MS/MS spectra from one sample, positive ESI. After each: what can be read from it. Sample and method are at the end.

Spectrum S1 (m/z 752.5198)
• 184.073 100
• 752.518 32 "precursor"
• 146.981 18 "C2H5NaO4P+"
• 569.454 7
• 570.462 6
• 697.473 6 "C37H71NaO8P+ (C3H5N lost)"
• 693.445 5 "C37H67NaO8P+ (C3H9N lost)"
• 573.485 5
• 547.477 5
Which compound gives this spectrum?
Ion formula C40H76NNaO8P+; adduct and structure open. Confidence 0.98. Elutes at 652 s.

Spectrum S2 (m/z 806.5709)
• 184.072 100 "C5H15NO4P+"
• 806.569 27 "precursor"
What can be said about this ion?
Likely formula C46H80NO8P ([M+H]+, ion C46H81NO8P+). Confidence 0.92. Elutes at 645 s.

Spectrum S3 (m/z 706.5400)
• 184.073 100 "C5H15NO4P+"
• 706.536 61 "precursor"
• 185.075 6
• 704.971 6
• 125.000 4 "C2H6O4P+"
• 704.481 4
Annotation?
phosphatidylcholine; PC 30:0; C38H76NO8P; [M+H]+. Only the total of carbons and double bonds is known. Elutes at 764 s.

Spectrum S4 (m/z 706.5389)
• 184.073 100 "C5H15NO4P+"
• 706.539 28 "precursor"
• 185.076 5
• 704.971 4
Which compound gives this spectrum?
PC 30:0, C38H76NO8P, [M+H]+; phosphatidylcholine by its class-specific fragments. Elutes at 765 s.

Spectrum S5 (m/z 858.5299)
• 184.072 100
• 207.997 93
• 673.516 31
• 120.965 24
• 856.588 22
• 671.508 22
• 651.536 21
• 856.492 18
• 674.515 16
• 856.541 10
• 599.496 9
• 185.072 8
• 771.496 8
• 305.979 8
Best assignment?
Fragments are those of a phosphatidylserine. Mass fits PS 42:9, C48H76NO10P, as [M+H]+. Elutes at 664 s.

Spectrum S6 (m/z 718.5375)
• 577.520 100 "C37H69O4+ (C2H8NO4P lost)"
• 718.533 56 "precursor"
• 578.525 28
• 715.511 12
• 308.303 7
• 240.240 7
• 513.597 7
• 655.862 6
• 715.455 5
• 109.098 5
• 282.279 5 "C18H36NO+"
• 216.922 5
• 313.282 5
• 679.448 4
What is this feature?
PE 34:1, C39H76NO8P, [M+H]+; phosphatidylethanolamine by its class-specific fragments. Elutes at 831 s.

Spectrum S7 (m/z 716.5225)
• 575.504 100 "C37H67O4+ (C2H8NO4P lost)"
• 716.527 35 "precursor"
• 576.510 32 "C33H71NO4P+ (C6H4O4 lost)"
• 184.072 25 "C5H15NO4P+"
• 577.511 10
• 265.250 6
• 308.294 4 "C20H38NO+"
• 135.115 4
What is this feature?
Ion formula C39H75NO8P+; adduct and structure open. Confidence 1.00. Elutes at 681 s.

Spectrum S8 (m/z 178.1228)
• 178.123 100 "precursor"
• 119.048 21 "C8H7O+ (C3H9N lost)"
• 91.054 6 "C7H7+ (C4H9NO lost)"
• 97.103 5
• 150.111 4
• 134.084 3
• 161.069 3
• 135.051 2
• 120.053 2
Best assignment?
Ion formula C11H16NO+; adduct and structure open. Confidence 0.97. Elutes at 877 s.

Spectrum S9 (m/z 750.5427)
• 750.543 100 "precursor"
• 609.523 90 "C41H69O3+ (C2H8NO4P lost)"
• 748.528 62
• 385.273 55 "C25H37O3+"
• 610.525 46
• 184.073 35 "C5H15NO4P+"
• 364.259 18 "C18H39NO4P+"
• 386.272 14
• 508.279 11 "C27H43NO6P+"
• 279.264 10
• 607.522 9
• 85.100 8 "C6H13+"
• 611.527 7
• 266.290 6
What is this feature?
Ion formula C43H77NO7P+; adduct and structure open. Confidence 0.93. Elutes at 692 s.

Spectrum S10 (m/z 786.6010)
• 184.072 100 "C5H15NO4P+"
• 786.602 40 "precursor"
• 783.569 21
• 782.567 15
• 146.982 9
• 784.576 7
• 185.075 6
What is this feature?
Ion formula C44H85NO8P+; adduct and structure open. Confidence 0.99. Elutes at 642 s.

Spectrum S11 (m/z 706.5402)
• 184.072 100 "C5H15NO4P+"
• 706.540 54 "precursor"
• 185.077 8
Annotation?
Lipid: PC 30:0 (C38H76NO8P, [M+H]+). Elutes at 767 s.

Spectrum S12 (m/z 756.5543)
• 184.073 100 "C5H15NO4P+"
• 756.554 14 "precursor"
Best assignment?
Fragments are those of a phosphatidylcholine. Mass fits PC 34:3, C42H78NO8P, as [M+H]+. Elutes at 677 s.

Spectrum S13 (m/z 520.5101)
• 264.269 100 "C18H34N+"
• 520.504 81 "precursor"
• 252.268 14 "C17H34N+"
• 282.279 10 "C18H36NO+"
• 518.347 8
• 265.272 7
• 283.284 6
• 502.492 5
• 267.289 5
• 517.274 4
• 517.327 4
What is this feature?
Formula only (level 4): ion C34H66NO2+; adduct uncertain. Elutes at 745 s.

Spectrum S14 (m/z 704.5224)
• 184.073 100 "C5H15NO4P+"
• 704.525 28 "precursor"
• 185.078 7
• 563.541 5
• 124.999 4 "C2H6O4P+"
Annotation?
phosphatidylcholine; PC 30:1; C38H74NO8P; [M+H]+. Elutes at 652 s.

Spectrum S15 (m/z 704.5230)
• 184.072 100 "C5H15NO4P+"
• 704.522 32 "precursor"
• 185.076 5
• 125.000 4 "C2H6O4P+"
Best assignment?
Lipid: PC 30:1 (C38H74NO8P, [M+H]+). Only the total of carbons and double bonds is known. Elutes at 644 s.

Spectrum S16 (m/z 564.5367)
• 262.252 100 "C18H32N+"
• 546.525 68 "C36H68NO2+ (H2O lost)"
• 263.259 25
• 280.262 24 "C18H34NO+"
• 547.529 22
• 250.254 10
• 282.282 9
• 561.337 8
• 528.515 8 "C36H66NO+ (2 H2O lost)"
• 281.265 7
• 264.267 6 "C18H34N+"
• 561.518 5
• 562.313 5
Which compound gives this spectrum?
Likely formula C36H69NO3 ([M+H]+, ion C36H70NO3+). Confidence 0.97. Elutes at 750 s.

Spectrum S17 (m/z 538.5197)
• 264.268 100 "C18H34N+"
• 520.509 75 "C34H66NO2+ (H2O lost)"
• 282.278 24 "C18H36NO+"
• 265.271 21
• 521.513 20
• 252.266 8
• 502.496 4 "C34H64NO+ (2 H2O lost)"
What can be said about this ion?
Cer 18:1;O2/16:0, C34H67NO3, [M+H]+; ceramide by its class-specific fragments. Elutes at 741 s.

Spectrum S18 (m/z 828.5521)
• 828.553 100 "precursor"
• 184.072 56
• 645.485 41
• 769.474 34 "C43H71NaO8P+ (C3H9N lost)"
• 646.482 32
• 146.981 27 "C2H5NaO4P+"
• 770.485 13 "C43H72NaO8P+•"
• 623.501 12
• 647.498 10
• 86.096 10 "C5H12N+"
• 771.496 7
• 513.248 5
• 504.336 4
• 624.511 3
Annotation?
Ion formula C46H80NNaO8P+; adduct and structure open. Confidence 0.98. Elutes at 678 s.

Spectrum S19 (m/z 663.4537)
• 663.455 100 "precursor"
• 495.264 64 "C30H40O4P+ (C12H24 lost)"
• 551.328 60 "C34H48O4P+ (C8H16 lost)"
• 439.202 49 "C26H32O4P+"
• 607.389 43 "C38H56O4P+ (C4H8 lost)"
• 383.140 24 "C22H24O4P+"
• 496.268 23
• 552.332 17
• 608.395 16
• 440.205 14
• 327.075 9
• 384.143 8
• 497.272 8
• 495.200 6
Annotation?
Tris(2,4-di-tert-butylphenyl)phosphate, C42H63O4P, [M+H]+, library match (level 2). SMILES CC(C)(C)c1ccc(OP(=O)(Oc2ccc(C(C)(C)C)cc2C(C)(C)C)Oc2ccc(C(C)(C)C)cc2C(C)(C)C)c(C(C)(C)C)c1. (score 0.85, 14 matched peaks). Elutes at 803 s.

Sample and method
Sample origin: Mus musculus
Mass spectrometer: Bruker impact HD (Q-TOF)
Time: embryonic day 15.5
Study: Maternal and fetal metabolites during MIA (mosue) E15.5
Keywords: pregnancy, microbiome, fetomaternal, E15.5
Repository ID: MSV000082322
